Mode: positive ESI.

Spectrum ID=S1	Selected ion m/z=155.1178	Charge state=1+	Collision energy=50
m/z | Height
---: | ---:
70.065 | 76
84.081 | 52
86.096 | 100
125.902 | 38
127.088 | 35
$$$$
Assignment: The ion is C8H15N2O+. (p = 1.00). Retention time: 0.2 min.
Assigned peaks: m/z 86.096 C5H12N+ (C3H3NO lost); m/z 84.081 C5H10N+ (C3H5NO lost); m/z 70.065 C4H8N+ (C4H7NO lost)

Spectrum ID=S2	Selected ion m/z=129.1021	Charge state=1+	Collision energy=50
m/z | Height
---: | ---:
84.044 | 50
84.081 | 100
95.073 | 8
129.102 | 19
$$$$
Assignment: Likely formula C6H12N2O ([M+H]+, ion C6H13N2O+). (p = 0.91). Retention time: 0.2 min.
Assigned peaks: m/z 129.102 C6H13N2O+ precursor; m/z 84.081 C5H10N+ (CH3NO lost); m/z 84.044 C4H6NO+ (C2H7N lost)
Ranked candidates for C6H12N2O [M+H]+: NC1CCCCNC1=O 0.13; other 0.87

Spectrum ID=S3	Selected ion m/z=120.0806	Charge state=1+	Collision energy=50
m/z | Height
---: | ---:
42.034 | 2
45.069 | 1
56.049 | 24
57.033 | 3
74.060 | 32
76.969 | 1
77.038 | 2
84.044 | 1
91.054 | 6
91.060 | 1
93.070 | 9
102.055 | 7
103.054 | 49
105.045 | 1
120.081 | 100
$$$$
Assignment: The ion is C8H10N+. May be an in-source fragment. (p = 1.00). Retention time: 0.2 min.
Assigned peaks: m/z 120.081 C8H10N+ precursor; m/z 103.054 C8H7+ (NH3 lost); m/z 93.070 C7H9+ (HCN lost); m/z 91.054 C7H7+ (CH3N lost); m/z 77.038 C6H5+ (C2H5N lost); m/z 56.049 C3H6N+ (C5H4 lost)

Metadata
Acquired on: Thermo Orbitrap Exploris 240
Sample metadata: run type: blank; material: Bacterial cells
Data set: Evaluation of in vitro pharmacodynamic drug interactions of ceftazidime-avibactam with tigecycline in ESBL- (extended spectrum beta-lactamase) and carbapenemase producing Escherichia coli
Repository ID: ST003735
